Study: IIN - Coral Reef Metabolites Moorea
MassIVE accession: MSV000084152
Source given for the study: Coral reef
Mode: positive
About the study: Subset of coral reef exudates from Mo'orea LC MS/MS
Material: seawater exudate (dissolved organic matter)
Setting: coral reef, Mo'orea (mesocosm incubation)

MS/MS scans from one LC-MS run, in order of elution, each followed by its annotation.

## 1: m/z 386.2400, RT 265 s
(87.044 | 42) "C4H7O2+"
(89.060 | 27) "C4H9O2+"
(99.044 | 100) "C5H7O2+"
(117.055 | 12) "C5H9O3+"
(131.070 | 19) "C6H11O3+"
(133.086 | 15) "C6H13O3+"
(161.081 | 6) "C7H13O4+"
(175.097 | 5) "C8H15O4+"
(177.112 | 4)
(305.141 | 2)
(351.148 | 4)
(369.213 | 7) "C16H33O9+ (loss of NH3)"
(386.238 | 8) "C16H36NO9+ (precursor)"
ID: Likely formula C16H32O9 ([M+NH4]+, ion C16H36NO9+).
Structure candidates for C16H32O9 [M+NH4]+, most likely first: COC(=O)CCOCCOCCOCCOCCOCCOCCO, p=27%; other, p=73%

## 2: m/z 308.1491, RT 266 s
(93.070 | 2)
(139.075 | 2)
(165.115 | 2)
(167.070 | 2)
(188.108 | 2)
(202.086 | 4) "C12H12NO2+"
(202.122 | 3) "C13H16NO+"
(216.102 | 2)
(230.083 | 2)
(230.118 | 18) "C14H16NO2+ (loss of C2H6O3)"
(247.084 | 2)
(248.128 | 3) "C14H18NO3+ (loss of C2H4O2)"
(258.111 | 5)
(261.099 | 4)
(262.109 | 3)
(262.142 | 3)
(276.123 | 40) "C15H18NO4+ (loss of CH4O)"
(290.106 | 2)
(290.139 | 61) "C16H20NO4+ (loss of H2O)"
(290.174 | 6)
(290.210 | 2)
(308.149 | 100) "C16H22NO5+ (precursor)"
ID: Likely formula C16H21NO5 ([M+H]+, ion C16H22NO5+).

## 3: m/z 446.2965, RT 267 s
(87.044 | 6) "C4H7O2+"
(89.060 | 81) "C4H9O2+"
(103.076 | 100) "C5H11O2+"
(133.086 | 68) "C6H13O3+"
(147.102 | 43) "C7H15O3+"
(177.112 | 21) "C8H17O4+"
(287.128 | 4)
(319.118 | 4)
(333.134 | 5)
(337.128 | 5)
(347.112 | 4)
(347.149 | 9)
(351.107 | 4)
(365.123 | 6)
(365.160 | 6)
(375.144 | 5)
(383.133 | 4)
(393.116 | 5)
(393.158 | 8)
(411.127 | 7)
(411.174 | 7)
(429.269 | 18) "C19H41O10+ (loss of NH3)"
ID: Likely formula C19H40O10 ([M+NH4]+, ion C19H44NO10+).
Structure candidates for C19H40O10 [M+NH4]+, most likely first: nonaethylene glycol monomethyl ether, COCCOCCOCCOCCOCCOCCOCCOCCOCCO, p=25%; other, p=75%

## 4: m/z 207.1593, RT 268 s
(79.054 | 3)
(81.070 | 7) "C6H9+"
(91.054 | 3)
(97.065 | 3)
(99.081 | 10) "C6H11O+"
(105.070 | 8) "C8H9+"
(115.076 | 6)
(117.091 | 74) "C6H13O2+ (loss of C4H10O2)"
(119.085 | 9) "C9H11+ (loss of CH12O4)"
(131.107 | 100) "C7H15O2+ (loss of C3H8O2)"
(133.065 | 3)
(133.101 | 6)
(147.044 | 3)
(147.081 | 10)
(149.024 | 55)
(149.096 | 3)
(161.060 | 7)
(161.096 | 11)
(161.133 | 3)
(166.123 | 3)
(189.055 | 16)
(189.091 | 10)
ID: Likely formula C10H22O4 ([M+H]+, ion C10H23O4+).

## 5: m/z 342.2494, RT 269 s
(89.060 | 100) "C4H9O2+"
(101.060 | 10) "C5H9O2+"
(103.075 | 52) "C5H11O2+"
(112.112 | 11)
(117.091 | 11) "C6H13O2+"
(133.086 | 39) "C6H13O3+"
(147.102 | 28) "C7H15O3+"
(151.097 | 7) "C6H15O4+"
(161.118 | 13) "C8H17O3+"
(191.128 | 11)
(205.143 | 6)
(209.138 | 8) "C9H21O5+"
(233.118 | 7)
(261.112 | 7)
(279.122 | 10)
(289.108 | 9)
(289.144 | 8)
(307.117 | 13)
(307.154 | 10)
(324.146 | 8)
(325.128 | 13)
(325.222 | 33) "C15H33O7+ (loss of NH3)"
ID: Likely formula C15H32O7 ([M+NH4]+, ion C15H36NO7+).

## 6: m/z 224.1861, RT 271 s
(99.081 | 4)
(117.091 | 19) "C6H13O2+"
(131.107 | 100) "C7H15O2+ (loss of C3H11NO2)"
(175.133 | 4)
(189.149 | 5) "C10H21O3+ (loss of H2O + NH3)"
(207.159 | 35) "C10H23O4+ (loss of NH3)"
ID: Likely formula C10H22O4 ([M+NH4]+, ion C10H26NO4+).
Structure candidates for C10H22O4 [M+NH4]+, most likely first: COCC(C)OCC(C)OCC(C)O, p=8%; 3-[3-(3-methoxypropoxy)propoxy]propan-1-ol, COCCCOCCCOCCCO, p=7%; 1-[1-(2-methoxypropoxy)propan-2-yloxy]propan-2-ol, COC(C)COCC(C)OCC(C)O, p=7%; 1-[2-(2-methoxypropoxy)propoxy]propan-2-ol, COC(C)COC(C)COCC(C)O, p=3%; other, p=75%

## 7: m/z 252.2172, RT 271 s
(81.070 | 2)
(98.097 | 2)
(99.080 | 5) "C6H11O+"
(107.085 | 2)
(117.091 | 35) "C6H13O2+"
(118.094 | 17)
(131.107 | 100) "C7H15O2+"
(164.107 | 2)
(175.133 | 2)
(176.137 | 5)
(189.149 | 8) "C10H21O3+ (loss of C2H9NO)"
(192.102 | 6)
(206.119 | 2)
(207.159 | 74) "C10H23O4+ (loss of C2H7N)"
(220.098 | 2)
(220.134 | 5)
(234.114 | 4)
(234.149 | 11)
(234.185 | 7)
(252.217 | 6) "C12H30NO4+ (precursor)"
ID: Likely formula C12H26O4 ([M+NH4]+, ion C12H30NO4+).

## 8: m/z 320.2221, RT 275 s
(79.054 | 2) "C6H7+"
(81.070 | 2) "C6H9+"
(93.070 | 3) "C7H9+"
(95.086 | 2) "C7H11+"
(96.081 | 2) "C6H10N+"
(105.070 | 2) "C8H9+"
(107.086 | 2) "C8H11+"
(109.101 | 2) "C8H13+"
(110.097 | 7) "C7H12N+"
(119.086 | 2) "C9H11+"
(123.080 | 2) "C8H11O+"
(133.101 | 2) "C10H13+"
(136.112 | 2) "C9H14N+"
(145.101 | 2) "C11H13+"
(152.107 | 2) "C9H14NO+"
(162.128 | 2) "C11H16N+"
(242.191 | 5) "C17H24N+ (loss of C2H6O3)"
(260.201 | 17) "C17H26NO+ (loss of C2H4O2)"
(261.124 | 4)
(278.211 | 16) "C17H28NO2+ (loss of C2H2O)"
(302.211 | 5) "C19H28NO2+ (loss of H2O)"
(320.222 | 100) "C19H30NO3+ (precursor)"
ID: Ion formula C19H30NO3+; adduct and structure open.

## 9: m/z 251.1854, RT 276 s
(99.081 | 6) "C6H11O+"
(101.096 | 3)
(115.075 | 4) "C6H11O2+"
(117.091 | 100) "C6H13O2+"
(135.102 | 3)
(175.133 | 12) "C9H19O3+ (loss of C3H8O2)"
(251.186 | 19) "C12H27O5+ (precursor)"
ID: Likely formula C12H26O5 ([M+H]+, ion C12H27O5+).
Structure candidates for C12H26O5 [M+H]+, most likely first: CC(O)COCC(C)OC(C)COCC(C)O, p=29%; Tetrapropylene glycol, CC(O)COC(C)COC(C)COC(C)CO, p=18%; CC(O)COC(C)COCC(C)OCC(C)O, p=17%; 1-[2-[2-(2-hydroxypropoxy)propoxy]propoxy]propan-2-ol, CC(O)COCC(C)OCC(C)OCC(C)O, p=9%; 3-[3-[3-(3-hydroxypropoxy)propoxy]propoxy]propan-1-ol, OCCCOCCCOCCCOCCCO, p=9%; other, p=18%

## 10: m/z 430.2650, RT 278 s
(87.044 | 19) "C4H7O2+"
(89.060 | 91) "C4H9O2+"
(99.044 | 16) "C5H7O2+"
(117.055 | 25) "C5H9O3+"
(127.075 | 52) "C7H11O2+"
(133.086 | 100) "C6H13O3+"
(157.086 | 55) "C8H13O3+"
(201.112 | 24) "C10H17O4+"
(245.138 | 18)
(303.122 | 13)
(317.138 | 11)
(331.117 | 15)
(331.155 | 12)
(349.128 | 23)
(349.165 | 11)
(359.149 | 12)
(367.136 | 14)
(377.118 | 20)
(377.163 | 20)
(395.128 | 27)
(395.172 | 14)
(395.225 | 48)
ID: Likely formula C18H36O10 ([M+NH4]+, ion C18H40NO10+).

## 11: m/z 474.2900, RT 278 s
(87.044 | 6) "C4H7O2+"
(89.060 | 33) "C4H9O2+"
(103.039 | 5) "C4H7O3+"
(117.055 | 11) "C5H9O3+"
(127.075 | 100) "C7H11O2+"
(133.086 | 26) "C6H13O3+"
(157.086 | 15) "C8H13O3+"
(177.113 | 7) "C8H17O4+"
(201.112 | 7) "C10H17O4+"
(219.123 | 5) "C10H19O5+"
(239.149 | 17) "C10H23O6+"
(263.150 | 5)
(283.174 | 8) "C12H27O7+"
(351.203 | 4)
(361.129 | 4)
(375.144 | 4)
(393.156 | 4)
(395.228 | 5) "C18H35O9+ (loss of C2H9NO2)"
(421.148 | 5)
(439.163 | 5)
(439.253 | 10) "C20H39O10+ (loss of H2O + NH3)"
(457.267 | 3)
ID: Likely formula C20H40O11 ([M+NH4]+, ion C20H44NO11+).

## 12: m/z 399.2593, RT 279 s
(81.070 | 15) "C6H9+"
(83.086 | 2)
(87.044 | 16) "C4H7O2+"
(89.060 | 100) "C4H9O2+"
(99.081 | 51) "C6H11O+"
(107.070 | 9) "C4H11O3+"
(131.070 | 3)
(133.086 | 28) "C6H13O3+"
(143.107 | 4) "C8H15O2+"
(177.112 | 18) "C8H17O4+"
(187.133 | 16) "C10H19O3+"
(195.123 | 15) "C8H19O5+"
(205.142 | 2)
ID: Ion formula C18H39O9+; adduct and structure open.

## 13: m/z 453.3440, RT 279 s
(83.086 | 2) "C6H11+"
(100.112 | 26) "C6H14N+"
(110.060 | 1)
(111.044 | 2) "C6H7O2+"
(127.087 | 1) "C6H11N2O+"
(128.071 | 3) "C6H10NO2+"
(139.087 | 3) "C7H11N2O+"
(140.071 | 1)
(182.154 | 8) "C11H20NO+"
(192.139 | 1)
(209.165 | 27) "C12H21N2O+"
(210.149 | 23) "C12H20NO2+"
(226.192 | 10) "C12H24N3O+"
(227.176 | 2) "C12H23N2O2+"
(228.160 | 2) "C12H22NO3+"
(308.269 | 1)
(326.280 | 5) "C18H36N3O2+"
(335.245 | 1) "C18H31N4O2+"
(336.228 | 9) "C18H30N3O3+"
(417.323 | 2) "C24H41N4O2+ (loss of 2 H2O)"
(435.333 | 34) "C24H43N4O3+ (loss of H2O)"
(453.344 | 100) "C24H45N4O4+ (precursor)"
ID: Ion formula C24H45N4O4+; adduct and structure open. Likely class: Lactams.

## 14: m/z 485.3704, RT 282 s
(95.049 | 4) "C6H7O+"
(96.081 | 4) "C6H10N+"
(105.070 | 3) "C8H9+"
(107.086 | 3) "C8H11+"
(109.065 | 3) "C7H9O+"
(111.044 | 4) "C6H7O2+"
(114.092 | 24) "C6H12NO+"
(119.086 | 3) "C9H11+"
(123.081 | 3) "C8H11O+"
(146.118 | 3) "C7H16NO2+"
(159.080 | 3) "C11H11O+"
(173.097 | 3) "C12H13O+"
(174.113 | 4) "C8H16NO3+"
(209.165 | 8) "C12H21N2O+"
(227.176 | 7) "C12H23N2O2+"
(242.175 | 21) "C13H24NO3+"
(259.203 | 8) "C13H27N2O3+"
(372.286 | 17) "C19H38N3O4+"
(375.146 | 4)
(467.228 | 11)
(468.344 | 4) "C25H46N3O5+ (loss of NH3)"
(485.370 | 100) "C25H49N4O5+ (precursor)"
ID: Tentative composition C25H49N4O5+.

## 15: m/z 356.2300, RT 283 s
(87.044 | 4)
(89.060 | 9) "C4H9O2+"
(101.060 | 30) "C5H9O2+"
(113.060 | 5) "C6H9O2+"
(117.055 | 100) "C5H9O3+"
(130.086 | 4)
(133.086 | 10) "C6H13O3+"
(161.081 | 6) "C7H13O4+"
(275.128 | 2)
(303.123 | 3)
(307.175 | 5) "C14H27O7+ (loss of CH7NO)"
(321.134 | 4)
(339.146 | 2)
ID: Likely formula C15H30O8 ([M+NH4]+, ion C15H34NO8+).
Structure candidates for C15H30O8 [M+NH4]+, most likely first: COC1COCCOCCOCCOCCOCCOCCO1 (in silico), p=12%; other, p=88%

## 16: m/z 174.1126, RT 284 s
(79.948 | 2)
(82.029 | 2)
(95.086 | 2)
(96.045 | 4) "C5H6NO+ (loss of C3H10O2)"
(100.022 | 3)
(100.039 | 3) "C4H6NO2+ (loss of C4H10O)"
(111.008 | 2)
(112.112 | 32) "C7H14N+ (loss of CH2O3)"
(114.055 | 10) "C5H8NO2+ (loss of C3H8O)"
(114.091 | 3) "C6H12NO+ (loss of C2H4O2)"
(118.066 | 4)
(128.071 | 8) "C6H10NO2+ (loss of C2H6O)"
(130.123 | 61) "C7H16NO+ (loss of CO2)"
(132.066 | 17) "C5H10NO3+ (loss of C3H6)"
(132.081 | 11)
(142.050 | 10)
(146.060 | 3)
(151.017 | 3)
(156.066 | 4)
(156.139 | 5)
(174.113 | 100) "C8H16NO3+ (precursor)"
ID: Ion formula C8H16NO3+; adduct and structure open. May be an in-source fragment.

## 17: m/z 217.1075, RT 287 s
(79.054 | 2)
(83.049 | 17) "C5H7O+"
(84.081 | 9)
(85.065 | 3)
(89.024 | 3)
(89.060 | 7) "C4H9O2+"
(101.060 | 17) "C5H9O2+"
(102.091 | 7)
(107.049 | 4)
(111.044 | 63) "C6H7O2+"
(111.080 | 2)
(125.060 | 3)
(127.075 | 6) "C7H11O2+ (loss of C3H6O3)"
(129.055 | 19) "C6H9O3+ (loss of C4H8O2)"
(129.070 | 3)
(143.086 | 4)
(155.070 | 100) "C8H11O3+ (loss of C2H6O2)"
(157.101 | 6)
(171.116 | 7)
(173.081 | 81) "C8H13O4+ (loss of C2H4O)"
(199.096 | 10) "C10H15O4+ (loss of H2O)"
(217.107 | 70) "C10H17O5+ (precursor)"
ID: Ion formula C10H17O5+; adduct and structure open.

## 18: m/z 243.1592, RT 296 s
(81.070 | 17) "C6H9+"
(85.065 | 100) "C5H9O+"
(93.070 | 12) "C7H9+"
(95.086 | 46) "C7H11+"
(97.065 | 10) "C6H9O+"
(107.086 | 23) "C8H11+"
(109.065 | 9) "C7H9O+"
(111.044 | 18) "C6H7O2+"
(111.081 | 11) "C7H11O+"
(119.086 | 14) "C9H11+"
(121.101 | 13) "C9H13+"
(123.080 | 20) "C8H11O+"
(125.060 | 15) "C7H9O2+"
(137.060 | 12)
(151.076 | 55)
(161.133 | 24) "C12H17+ (loss of CH6O4)"
(177.128 | 8) "C12H17O+ (loss of CH6O3)"
(179.143 | 9) "C12H19O+ (loss of CH2O2 + H2O)"
(189.127 | 26) "C13H17O+ (loss of 3 H2O)"
(195.138 | 9) "C12H19O2+ (loss of CH4O2)"
(207.138 | 77) "C13H19O2+ (loss of 2 H2O)"
(225.149 | 56) "C13H21O3+ (loss of H2O)"
ID: Likely formula C13H22O4 ([M+H]+, ion C13H23O4+).

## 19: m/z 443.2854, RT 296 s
(81.070 | 29) "C6H9+"
(83.086 | 6) "C6H11+"
(87.044 | 24) "C4H7O2+"
(89.060 | 100) "C4H9O2+"
(93.070 | 6) "C7H9+"
(95.049 | 7) "C6H7O+"
(97.065 | 6) "C6H9O+"
(99.081 | 37) "C6H11O+"
(107.070 | 6) "C4H11O3+"
(109.065 | 6) "C7H9O+"
(133.086 | 82) "C6H13O3+"
(135.081 | 6) "C9H11O+"
(143.107 | 38) "C8H15O2+"
(151.097 | 9) "C6H15O4+"
(177.112 | 6) "C8H17O4+"
(187.133 | 13) "C10H19O3+"
(231.160 | 6) "C12H23O4+"
(243.171 | 6)
(301.108 | 6)
(408.132 | 6)
(408.174 | 7)
(443.288 | 23) "C20H43O10+ (precursor)"
ID: Likely formula C20H42O10 ([M+H]+, ion C20H43O10+).
Structure candidates for C20H42O10 [M+H]+, most likely first: CCC(CO)(COCCOCCOCCO)COCCOCCOCCOCCO (in silico), p=8%; CCC(COCCOCCO)(COCCOCCO)COCCOCCOCCO, p=7%; CCC(O)COCCOCCOCCOCCOCCOCCOCCOCCO, p=4%; OCCOCCOCCOCCOCCCCC(O)COCCOCCOCCO (in silico), p=3%; other, p=78%

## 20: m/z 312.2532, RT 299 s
(109.101 | 2)
(138.128 | 4) "C9H16N+"
(142.123 | 3)
(168.139 | 20) "C10H18NO+"
(186.149 | 100) "C10H20NO2+"
(276.232 | 54) "C18H30NO+ (loss of 2 H2O)"
(294.243 | 46) "C18H32NO2+ (loss of H2O)"
(312.253 | 24) "C18H34NO3+ (precursor)"
ID: Likely formula C18H33NO3 ([M+H]+, ion C18H34NO3+).

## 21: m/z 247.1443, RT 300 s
(131.086 | 2)
(148.112 | 3)
(157.101 | 2)
(159.117 | 4) "C12H15+ (loss of C2H4N2O2)"
(160.112 | 2)
(174.092 | 13) "C11H12NO+ (loss of C3H7NO)"
(174.128 | 11) "C12H16N+ (loss of C2H3NO2)"
(176.107 | 9) "C11H14NO+ (loss of C3H5NO)"
(184.112 | 3)
(187.112 | 4)
(188.107 | 5) "C12H14NO+ (loss of C2H5NO)"
(200.095 | 3)
(201.077 | 3)
(202.123 | 100) "C13H16NO+ (loss of CH3NO)"
(204.139 | 2)
(212.107 | 8) "C14H14NO+ (loss of H2O + NH3)"
(215.118 | 4) "C13H15N2O+ (loss of CH4O)"
(218.106 | 3)
(229.137 | 3)
(230.118 | 33) "C14H16NO2+ (loss of NH3)"
(247.145 | 67) "C14H19N2O2+ (precursor)"
ID: Ion formula C14H19N2O2+; adduct and structure open.

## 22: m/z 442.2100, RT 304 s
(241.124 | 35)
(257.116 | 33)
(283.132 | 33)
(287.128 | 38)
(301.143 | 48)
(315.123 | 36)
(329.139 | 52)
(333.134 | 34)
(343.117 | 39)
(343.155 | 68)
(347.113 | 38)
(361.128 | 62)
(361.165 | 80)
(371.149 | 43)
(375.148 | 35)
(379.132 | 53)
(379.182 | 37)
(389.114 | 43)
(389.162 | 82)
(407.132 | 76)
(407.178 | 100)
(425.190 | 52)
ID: Unassigned.

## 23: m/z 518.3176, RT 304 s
(87.044 | 82) "C4H7O2+"
(89.060 | 70) "C4H9O2+"
(99.044 | 100) "C5H7O2+"
(99.081 | 4)
(103.039 | 3)
(109.065 | 3)
(117.055 | 23) "C5H9O3+"
(131.070 | 40) "C6H11O3+"
(133.086 | 46) "C6H13O3+"
(161.081 | 6) "C7H13O4+"
(175.097 | 13) "C8H15O4+"
(177.112 | 12) "C8H17O4+"
(447.347 | 4)
(487.311 | 4)
(501.290 | 7) "C22H45O12+ (loss of NH3)"
ID: Likely formula C22H44O12 ([M+NH4]+, ion C22H48NO12+).
Structure candidates for C22H44O12 [M+NH4]+, most likely first: COC(=O)CCOCCOCCOCCOCCOCCOCCOCCOCCOCCO, p=47%; COCCOCCOCCOCCOCCOCCOCCOCCOCCOCCC(=O)O, p=4%; other, p=49%

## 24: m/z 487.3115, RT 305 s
(79.055 | 3)
(81.070 | 19) "C6H9+"
(83.086 | 3)
(87.044 | 18) "C4H7O2+"
(89.060 | 100) "C4H9O2+"
(93.070 | 4)
(95.049 | 3)
(99.081 | 40) "C6H11O+"
(107.070 | 5) "C4H11O3+"
(131.070 | 4)
(133.086 | 82) "C6H13O3+"
(143.107 | 21) "C8H15O2+"
(151.076 | 3)
(151.096 | 4) "C6H15O4+"
(159.081 | 3)
(177.113 | 10) "C8H17O4+"
(187.133 | 10) "C10H19O3+"
(195.122 | 3)
(231.160 | 4)
(239.149 | 9) "C10H23O6+"
(249.170 | 3)
(447.346 | 4)
ID: Likely formula C22H46O11 ([M+H]+, ion C22H47O11+). Likely class: Organooxygen compounds.

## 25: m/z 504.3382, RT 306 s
(81.070 | 23) "C6H9+"
(83.086 | 5) "C6H11+"
(87.044 | 22) "C4H7O2+"
(89.060 | 100) "C4H9O2+"
(99.044 | 4) "C5H7O2+"
(99.081 | 46) "C6H11O+"
(107.070 | 6) "C4H11O3+"
(131.070 | 4)
(133.086 | 77) "C6H13O3+"
(143.107 | 34) "C8H15O2+"
(151.097 | 4) "C6H15O4+"
(177.112 | 18) "C8H17O4+"
(187.133 | 26) "C10H19O3+"
(195.123 | 5) "C8H19O5+"
(231.159 | 5) "C12H23O4+"
(239.149 | 7) "C10H23O6+"
(249.170 | 6) "C12H25O5+"
(293.196 | 4)
(381.249 | 3)
(399.260 | 3)
(447.348 | 3)
(487.312 | 24) "C22H47O11+ (loss of NH3)"
ID: Likely formula C22H46O11 ([M+NH4]+, ion C22H50NO11+). Likely class: Organooxygen compounds.
